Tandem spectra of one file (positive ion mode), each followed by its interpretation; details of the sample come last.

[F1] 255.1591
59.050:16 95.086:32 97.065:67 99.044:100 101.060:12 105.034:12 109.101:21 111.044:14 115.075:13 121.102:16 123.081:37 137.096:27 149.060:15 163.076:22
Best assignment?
Ion C14H23O4+, likely [M+H]+ of C14H22O4; structure open. Observed at 4.1 min.
Peak assignments: 59.050 C3H7O+; 95.086 C7H11+; 97.065 C6H9O+; 99.044 C5H7O2+; 101.060 C5H9O2+; 105.034 C7H5O+; 109.101 C8H13+; 111.044 C6H7O2+; 115.075 C6H11O2+; 121.102 C9H13+; 123.081 C8H11O+; 137.096 C9H13O+

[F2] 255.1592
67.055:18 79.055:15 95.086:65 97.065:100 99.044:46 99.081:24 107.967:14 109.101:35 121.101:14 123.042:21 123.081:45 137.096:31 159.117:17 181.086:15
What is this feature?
Ion C14H23O4+, likely [M+H]+ of C14H22O4; structure open. Observed at 4.3 min.
Peak assignments: 67.055 C5H7+; 79.055 C6H7+; 95.086 C7H11+; 97.065 C6H9O+; 99.044 C5H7O2+; 99.081 C6H11O+; 109.101 C8H13+; 121.101 C9H13+; 123.081 C8H11O+; 137.096 C9H13O+; 159.117 C12H15+ (loss of C2H8O4); 181.086 C10H13O3+ (loss of C4H10O)

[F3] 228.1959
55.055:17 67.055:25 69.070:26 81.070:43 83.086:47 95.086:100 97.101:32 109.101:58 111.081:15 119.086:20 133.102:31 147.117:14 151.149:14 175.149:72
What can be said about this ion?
Ion formula C13H26NO2+; adduct and structure open. Class: Fatty Acyls. Observed at 4.3 min.
Peak assignments: 55.055 C4H7+; 67.055 C5H7+; 69.070 C5H9+; 81.070 C6H9+; 83.086 C6H11+; 95.086 C7H11+; 97.101 C7H13+; 109.101 C8H13+; 111.081 C7H11O+; 119.086 C9H11+; 133.102 C10H13+ (loss of C3H13NO2); 147.117 C11H15+ (loss of C2H11NO2); 151.149 C11H19+ (loss of C2H7NO2); 175.149 C13H19+ (loss of 2 H2O + NH3)

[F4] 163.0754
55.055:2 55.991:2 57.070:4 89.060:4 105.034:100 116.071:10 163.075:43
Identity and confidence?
Ion formula C10H11O2+; adduct and structure open. Observed at 4.5 min.
Candidates for C10H10O2 [M+H]+, with the chance of each: Benzoylacetone, CC(=O)CC(=O)c1ccccc1: 0.48; Allyl benzoate, C=CCOC(=O)c1ccccc1: 0.10; not listed: 0.42
Peak assignments: 105.034 C7H5O+ (loss of C3H6O); 163.075 C10H11O2+ precursor

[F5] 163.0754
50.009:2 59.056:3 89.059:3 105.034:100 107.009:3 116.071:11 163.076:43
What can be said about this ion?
Ion formula C10H11O2+; adduct and structure open. Observed at 4.7 min.
Candidates for C10H10O2 [M+H]+, with the chance of each: Benzoylacetone, CC(=O)CC(=O)c1ccccc1: 0.48; Allyl benzoate, C=CCOC(=O)c1ccccc1: 0.10; not listed: 0.42
Peak assignments: 105.034 C7H5O+ (loss of C3H6O); 163.076 C10H11O2+ precursor

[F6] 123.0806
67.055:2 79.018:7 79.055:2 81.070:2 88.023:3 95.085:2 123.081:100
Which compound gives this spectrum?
Ion formula C8H11O+; adduct and structure open. Possibly formed in the source. Observed at 4.8 min.
Peak assignments: 67.055 C5H7+ (loss of C3H4O); 79.018 C5H3O+ (loss of C3H8); 79.055 C6H7+ (loss of C2H4O); 81.070 C6H9+ (loss of C2H2O); 95.085 C7H11+ (loss of CO); 123.081 C8H11O+ precursor

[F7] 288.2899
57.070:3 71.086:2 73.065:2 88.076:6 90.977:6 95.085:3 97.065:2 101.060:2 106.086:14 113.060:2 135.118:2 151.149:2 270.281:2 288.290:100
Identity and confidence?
Ion formula C17H38NO2+; adduct and structure open. Class: Fatty Acyls. Observed at 4.8 min.
Peak assignments: 57.070 C4H9+; 71.086 C5H11+; 73.065 C4H9O+; 95.085 C7H11+; 97.065 C6H9O+; 101.060 C5H9O2+; 135.118 C10H15+; 151.149 C11H19+; 288.290 C17H38NO2+ precursor

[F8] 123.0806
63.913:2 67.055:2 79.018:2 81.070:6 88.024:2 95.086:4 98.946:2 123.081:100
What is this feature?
Ion C8H11O+, likely [M+H]+ of C8H10O; structure open. Observed at 5.1 min.
Candidates for C8H10O [M+H]+, with the chance of each: 4-Ethylphenol, CCc1ccc(O)cc1: 0.09; 2-Phenylethanol, OCCc1ccccc1: 0.04; 2-Ethylphenol, CCc1ccccc1O: 0.03; 2-Methylbenzyl alcohol, Cc1ccccc1CO: 0.03; not listed: 0.81
Peak assignments: 67.055 C5H7+ (loss of C3H4O); 79.018 C5H3O+ (loss of C3H8); 81.070 C6H9+ (loss of C2H2O); 95.086 C7H11+ (loss of CO); 123.081 C8H11O+ precursor

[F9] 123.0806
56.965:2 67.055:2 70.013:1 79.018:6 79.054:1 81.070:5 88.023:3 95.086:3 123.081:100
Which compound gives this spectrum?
Ion C8H11O+, likely [M+H]+ of C8H10O; structure open. Observed at 5.2 min.
Peak assignments: 67.055 C5H7+ (loss of C3H4O); 79.018 C5H3O+ (loss of C3H8); 79.054 C6H7+ (loss of C2H4O); 81.070 C6H9+ (loss of C2H2O); 95.086 C7H11+ (loss of CO); 123.081 C8H11O+ precursor

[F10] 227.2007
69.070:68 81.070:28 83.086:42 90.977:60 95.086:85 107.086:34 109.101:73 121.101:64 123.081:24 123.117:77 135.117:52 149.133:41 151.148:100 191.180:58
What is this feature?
Ion C14H27O2+, likely [M+H]+ of C14H26O2; structure open. Observed at 5.2 min.
Peak assignments: 69.070 C5H9+; 81.070 C6H9+; 83.086 C6H11+; 95.086 C7H11+; 107.086 C8H11+; 109.101 C8H13+; 121.101 C9H13+; 123.081 C8H11O+; 123.117 C9H15+; 149.133 C11H17+ (loss of C3H10O2); 151.148 C11H19+ (loss of C3H8O2); 191.180 C14H23+ (loss of 2 H2O)

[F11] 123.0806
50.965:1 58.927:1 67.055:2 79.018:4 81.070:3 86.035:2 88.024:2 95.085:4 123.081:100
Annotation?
Ion formula C8H11O+; adduct and structure open. Possibly formed in the source. Observed at 5.3 min.
Peak assignments: 67.055 C5H7+ (loss of C3H4O); 79.018 C5H3O+ (loss of C3H8); 81.070 C6H9+ (loss of C2H2O); 95.085 C7H11+ (loss of CO); 123.081 C8H11O+ precursor

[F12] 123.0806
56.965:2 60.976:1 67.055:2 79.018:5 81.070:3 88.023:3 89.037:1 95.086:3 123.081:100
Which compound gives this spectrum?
Ion C8H11O+, likely [M+H]+ of C8H10O; structure open. Observed at 5.5 min.
Peak assignments: 67.055 C5H7+ (loss of C3H4O); 79.018 C5H3O+ (loss of C3H8); 81.070 C6H9+ (loss of C2H2O); 95.086 C7H11+ (loss of CO); 123.081 C8H11O+ precursor

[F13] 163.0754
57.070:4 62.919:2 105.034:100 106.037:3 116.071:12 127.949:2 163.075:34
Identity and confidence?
Ion formula C10H11O2+; adduct and structure open. Observed at 5.5 min.
Candidates for C10H10O2 [M+H]+, with the chance of each: Benzoylacetone, CC(=O)CC(=O)c1ccccc1: 0.48; Allyl benzoate, C=CCOC(=O)c1ccccc1: 0.10; not listed: 0.42
Peak assignments: 105.034 C7H5O+ (loss of C3H6O); 163.075 C10H11O2+ precursor

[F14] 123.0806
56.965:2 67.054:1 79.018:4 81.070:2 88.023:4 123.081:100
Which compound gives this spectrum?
Ion C8H11O+, likely [M+H]+ of C8H10O; structure open. Observed at 5.5 min.
Candidates for C8H10O [M+H]+, with the chance of each: 2-Phenylethanol, OCCc1ccccc1: 0.05; Benzyl methyl ether, COCc1ccccc1: 0.04; 4-Methylbenzyl alcohol, Cc1ccc(CO)cc1: 0.04; CCC1=C(C)C=CC1=O (in silico): 0.03; not listed: 0.84
Peak assignments: 67.054 C5H7+ (loss of C3H4O); 79.018 C5H3O+ (loss of C3H8); 81.070 C6H9+ (loss of C2H2O); 123.081 C8H11O+ precursor

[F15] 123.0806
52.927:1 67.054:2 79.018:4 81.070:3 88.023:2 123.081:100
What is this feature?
Ion C8H11O+, likely [M+H]+ of C8H10O; structure open. Observed at 5.6 min.
Candidates for C8H10O [M+H]+, with the chance of each: 4-Methylbenzyl alcohol, Cc1ccc(CO)cc1: 0.26; not listed: 0.74
Peak assignments: 67.054 C5H7+ (loss of C3H4O); 79.018 C5H3O+ (loss of C3H8); 81.070 C6H9+ (loss of C2H2O); 123.081 C8H11O+ precursor

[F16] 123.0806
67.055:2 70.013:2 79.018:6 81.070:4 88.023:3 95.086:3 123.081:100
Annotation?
Ion C8H11O+, likely [M+H]+ of C8H10O; structure open. Observed at 5.8 min.
Peak assignments: 67.055 C5H7+ (loss of C3H4O); 79.018 C5H3O+ (loss of C3H8); 81.070 C6H9+ (loss of C2H2O); 95.086 C7H11+ (loss of CO); 123.081 C8H11O+ precursor

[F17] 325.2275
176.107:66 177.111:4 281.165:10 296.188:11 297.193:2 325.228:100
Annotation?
Ion formula C21H29N2O+; adduct and structure open. Class: Benzene and substituted derivatives. Observed at 6.0 min.
Peak assignments: 176.107 C11H14NO+; 281.165 C18H21N2O+ (loss of C3H8); 296.188 C19H24N2O+•; 325.228 C21H29N2O+ precursor

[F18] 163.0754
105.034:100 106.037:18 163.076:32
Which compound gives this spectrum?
Ion formula C10H11O2+; adduct and structure open. Possibly formed in the source. Observed at 6.0 min.
Peak assignments: 105.034 C7H5O+ (loss of C3H6O); 163.076 C10H11O2+ precursor

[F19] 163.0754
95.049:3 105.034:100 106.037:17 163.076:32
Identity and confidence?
Ion formula C10H11O2+; adduct and structure open. Possibly formed in the source. Observed at 6.0 min.
Peak assignments: 105.034 C7H5O+ (loss of C3H6O); 163.076 C10H11O2+ precursor

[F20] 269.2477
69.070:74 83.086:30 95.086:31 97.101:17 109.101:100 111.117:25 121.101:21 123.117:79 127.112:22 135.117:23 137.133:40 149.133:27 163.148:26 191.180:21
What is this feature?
Ion C17H33O2+, likely [M+H]+ of C17H32O2; structure open. Observed at 6.1 min.
Candidates for C17H32O2 [M+H]+, with the chance of each: CC(O)CC1C(C)(O)CCC2C(C)(C)CCCC21C: 0.16; not listed: 0.84
Peak assignments: 69.070 C5H9+; 83.086 C6H11+; 95.086 C7H11+; 97.101 C7H13+; 109.101 C8H13+; 111.117 C8H15+; 121.101 C9H13+; 123.117 C9H15+; 127.112 C8H15O+; 135.117 C10H15+; 137.133 C10H17+; 191.180 C14H23+ (loss of C3H10O2)

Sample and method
Organism: Homo sapiens
Mass spectrometer: Q Exactive
Method: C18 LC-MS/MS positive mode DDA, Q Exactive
Treatment: no bleaching (control)
Material: tooth crown (enamel and dentin)
Project: phase 3 300 human teeth samples
MassIVE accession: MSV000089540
